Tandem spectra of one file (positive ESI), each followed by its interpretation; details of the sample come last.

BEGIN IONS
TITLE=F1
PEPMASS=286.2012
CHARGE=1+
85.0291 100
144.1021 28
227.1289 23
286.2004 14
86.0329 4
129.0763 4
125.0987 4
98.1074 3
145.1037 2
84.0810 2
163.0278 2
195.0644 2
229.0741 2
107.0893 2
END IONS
Lipid: CAR 8:1 (C15H27NO4, [M+H]+). Retention 3.6 min.
Assigned peaks: 85.0291 C4H5O2+ | 144.1021 C7H14NO2+ | 227.1289 C12H19O4+ (loss of C3H9N) | 286.2004 precursor

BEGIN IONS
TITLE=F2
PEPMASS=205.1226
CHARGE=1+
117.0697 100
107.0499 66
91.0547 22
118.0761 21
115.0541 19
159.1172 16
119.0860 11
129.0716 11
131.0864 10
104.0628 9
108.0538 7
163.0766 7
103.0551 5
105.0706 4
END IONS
The ion is C13H17O2+. Retention 3.9 min.
Assigned peaks: 91.0547 C7H7+ | 103.0551 C8H7+ | 105.0706 C8H9+ | 107.0499 C7H7O+ (loss of C6H10O) | 115.0541 C9H7+ (loss of C4H10O2) | 117.0697 C9H9+ (loss of C4H8O2) | 119.0860 C9H11+ (loss of C4H6O2) | 131.0864 C10H11+ (loss of C3H6O2) | 159.1172 C12H15+ (loss of CH2O2) | 163.0766 C10H11O2+ (loss of C3H6)

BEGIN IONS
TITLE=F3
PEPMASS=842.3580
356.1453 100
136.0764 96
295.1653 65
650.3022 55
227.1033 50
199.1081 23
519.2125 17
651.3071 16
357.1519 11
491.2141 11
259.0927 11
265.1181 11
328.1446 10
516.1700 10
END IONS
No confident match or formula. Retention 3.9 min.

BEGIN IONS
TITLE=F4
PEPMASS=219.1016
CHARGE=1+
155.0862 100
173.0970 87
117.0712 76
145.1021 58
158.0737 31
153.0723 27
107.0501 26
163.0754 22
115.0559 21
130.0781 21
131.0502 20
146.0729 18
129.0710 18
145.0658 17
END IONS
Likely formula C13H14O3 ([M+H]+, ion C13H15O3+). Retention 4.0 min.
Structure candidates for C13H14O3 [M+H]+, most likely first: 0.13 2-(2-methyl-3-oxo-1,2-dihydroinden-5-yl)propanoic acid, CC1Cc2ccc(C(C)C(=O)O)cc2C1=O | 0.87 something else
Assigned peaks: 107.0501 C7H7O+ | 117.0712 C9H9+ | 129.0710 C10H9+ (loss of C3H6O3) | 130.0781 C10H10+• | 131.0502 C9H7O+ (loss of C4H8O2) | 145.0658 C10H9O+ (loss of C3H6O2) | 145.1021 C11H13+ (loss of C2H2O3) | 146.0729 C10H10O+• | 155.0862 C12H11+ (loss of CH2O2 + H2O) | 158.0737 C11H10O+• | 163.0754 C10H11O2+ (loss of C3H4O) | 173.0970 C12H13O+ (loss of CH2O2)

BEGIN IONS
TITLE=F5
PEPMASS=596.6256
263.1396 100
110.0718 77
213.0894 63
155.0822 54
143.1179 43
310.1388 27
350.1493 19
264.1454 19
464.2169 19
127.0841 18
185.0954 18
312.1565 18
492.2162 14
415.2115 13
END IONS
Unknown. Retention 3.5 min.

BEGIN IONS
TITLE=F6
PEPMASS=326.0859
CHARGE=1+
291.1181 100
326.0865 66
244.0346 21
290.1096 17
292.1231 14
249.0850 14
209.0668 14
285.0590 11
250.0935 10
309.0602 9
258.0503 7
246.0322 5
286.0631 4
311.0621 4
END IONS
Midazolam, C18H13ClFN3, [M+H]+, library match (level 2). SMILES Cc1ncc2n1-c1ccc(Cl)cc1C(c1ccccc1F)=NC2. Retention 4.0 min.
Assigned peaks: 244.0346 C14H8ClFN+ (loss of C4H6N2) | 258.0503 C15H10ClFN+ (loss of C3H4N2) | 285.0590 C16H11ClFN2+ (loss of C2H3N) | 290.1096 C18H13FN3+ (loss of HCl) | 291.1181 C18H14FN3+• | 309.0602 C18H11ClFN2+ (loss of NH3) | 326.0865 precursor

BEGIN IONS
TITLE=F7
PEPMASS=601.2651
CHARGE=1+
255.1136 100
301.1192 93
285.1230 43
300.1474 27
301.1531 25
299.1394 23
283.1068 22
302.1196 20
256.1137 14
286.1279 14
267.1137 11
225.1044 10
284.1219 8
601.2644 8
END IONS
Likely formula C33H36N4O7 ([M+H]+, ion C33H37N4O7+). Retention 3.8 min.
Assigned peaks: 225.1044 C14H13N2O+ | 255.1136 C15H15N2O2+ | 267.1137 C16H15N2O2+ | 283.1068 C16H15N2O3+ | 285.1230 C16H17N2O3+ | 299.1394 C17H19N2O3+ | 300.1474 C17H20N2O3+• | 301.1192 C16H17N2O4+ | 302.1196 C20H16NO2+ | 601.2644 precursor

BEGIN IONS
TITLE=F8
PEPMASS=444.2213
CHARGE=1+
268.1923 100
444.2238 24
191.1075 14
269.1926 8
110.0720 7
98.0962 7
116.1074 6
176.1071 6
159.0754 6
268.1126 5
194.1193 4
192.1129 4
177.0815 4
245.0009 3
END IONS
Likely formula C21H33NO9 ([M+H]+, ion C21H34NO9+). Retention 3.0 min.
Structure candidates for C21H33NO9 [M+H]+, most likely first: 0.22 COCCc1ccc(OCC(CNC(C)C)OC2OC(C(=O)O)C(O)C(O)C2O)cc1 (in silico) | 0.78 something else
Assigned peaks: 98.0962 C6H12N+ | 116.1074 C6H14NO+ | 176.1071 C11H14NO+ | 191.1075 C12H15O2+ | 194.1193 C11H16NO2+ | 268.1923 C15H26NO3+ | 269.1926 C19H25O+ | 444.2238 precursor

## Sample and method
Sample origin: Homo sapiens
Instrument: maXis
Material: plasma
Dataset: S aureus infection biomarkers
MassIVE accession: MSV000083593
